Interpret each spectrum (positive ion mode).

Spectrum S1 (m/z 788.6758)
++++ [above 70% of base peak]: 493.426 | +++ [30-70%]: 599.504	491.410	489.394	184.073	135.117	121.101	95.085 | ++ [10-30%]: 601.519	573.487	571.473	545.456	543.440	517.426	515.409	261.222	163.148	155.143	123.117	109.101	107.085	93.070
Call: [M+NH4]+ of TG 46:4, C49H86O6 (rule-based lipid annotation). Retention 25.8 min.

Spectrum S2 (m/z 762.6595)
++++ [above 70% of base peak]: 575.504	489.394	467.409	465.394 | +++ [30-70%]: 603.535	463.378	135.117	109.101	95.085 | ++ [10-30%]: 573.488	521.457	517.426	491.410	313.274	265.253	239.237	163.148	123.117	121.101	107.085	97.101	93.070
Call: Lipid: TG 44:3 (C47H84O6, [M+NH4]+). Sum composition; the individual chains are not resolved. Retention 25.8 min.

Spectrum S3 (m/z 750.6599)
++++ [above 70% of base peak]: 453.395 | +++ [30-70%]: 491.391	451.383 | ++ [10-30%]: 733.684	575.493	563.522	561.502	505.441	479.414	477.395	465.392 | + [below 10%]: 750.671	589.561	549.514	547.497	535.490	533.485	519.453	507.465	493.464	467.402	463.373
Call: Peaks explained: 477.395 C30H53O4+, 465.392 C29H53O4+, 453.395 C28H53O4+. Ion formula C46H88NO6+; adduct and structure open. Likely class: Glycerolipids. Retention 25.8 min.

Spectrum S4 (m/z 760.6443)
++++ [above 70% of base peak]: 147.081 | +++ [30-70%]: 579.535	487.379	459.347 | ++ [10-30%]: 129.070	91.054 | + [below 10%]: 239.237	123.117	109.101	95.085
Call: Fragment formulas: 579.535 C37H71O4+, 487.379 C31H51O4+, 459.347 C29H47O4+, 147.081 C10H11O+, 129.070 C10H9+, 91.054 C7H7+. C47H86NO6+; most likely C47H82O6 as [M+NH4]+. No structure assigned. Likely class: Glycerolipids. Retention 25.9 min.
Possible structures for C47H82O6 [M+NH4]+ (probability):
  CCCCCCCCCCCCCCCCCC(=O)OCC(COC(=O)CCCc1ccccc1)OC(=O)CCCCCCCCCCCCCCC (in silico): 0.09
  CCCCCCCCCCCCCCCCCC(=O)OCC(COC(=O)CCCCCCCCCCCCCCC)OC(=O)CCCc1ccccc1 (in silico): 0.06
  CCCCCCCCCCCCCCCCCC(=O)OC(COC(=O)CCCCCCCCCCCCCCC)COC(=O)CCCc1ccccc1 (in silico): 0.04
  something else: 0.81

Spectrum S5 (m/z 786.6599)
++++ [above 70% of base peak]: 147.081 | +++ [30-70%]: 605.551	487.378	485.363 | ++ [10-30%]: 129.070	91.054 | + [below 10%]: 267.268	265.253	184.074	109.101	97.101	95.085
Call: C49H88NO6+; most likely C49H84O6 as [M+NH4]+. No structure assigned. Likely class: Glycerolipids. Retention 25.9 min.
Possible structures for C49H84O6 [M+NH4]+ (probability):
  CCCCCCCCC=CCCCCCCCC(=O)OC(COC(=O)CCCCCCCCCCCCCCCCC)COC(=O)CCCc1ccccc1 (in silico): 0.13
  CCCCCCCCC=CCCCCCCCC(=O)OCC(COC(=O)CCCCCCCCCCCCCCCCC)OC(=O)CCCc1ccccc1 (in silico): 0.03
  something else: 0.84

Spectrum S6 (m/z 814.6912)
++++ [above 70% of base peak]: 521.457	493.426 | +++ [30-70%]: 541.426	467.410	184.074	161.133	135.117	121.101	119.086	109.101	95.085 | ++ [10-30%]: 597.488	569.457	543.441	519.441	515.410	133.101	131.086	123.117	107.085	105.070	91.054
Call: Level 3: TG 48:5 | C51H88O6 | [M+NH4]+. Retention 25.9 min.

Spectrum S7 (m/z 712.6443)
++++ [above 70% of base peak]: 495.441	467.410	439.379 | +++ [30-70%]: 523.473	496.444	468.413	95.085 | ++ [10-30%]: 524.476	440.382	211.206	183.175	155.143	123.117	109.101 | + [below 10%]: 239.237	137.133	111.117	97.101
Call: Level 3: TG 40:0 | C43H82O6 | [M+NH4]+. Only the total of carbons and double bonds is known. Retention 26.0 min.

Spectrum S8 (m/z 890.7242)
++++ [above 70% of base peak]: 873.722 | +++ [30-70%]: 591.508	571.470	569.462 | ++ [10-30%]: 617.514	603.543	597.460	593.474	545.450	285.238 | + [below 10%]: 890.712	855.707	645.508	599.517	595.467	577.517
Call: Ion formula C57H96NO6+; adduct and structure open. Retention 26.1 min.

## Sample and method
Organism or sample type: Homo sapiens
Acquired on: LTQ Velos ETD
Clinical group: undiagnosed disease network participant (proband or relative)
Method: LC-MS/MS lipidomics, positive mode
Material: blood plasma
Project: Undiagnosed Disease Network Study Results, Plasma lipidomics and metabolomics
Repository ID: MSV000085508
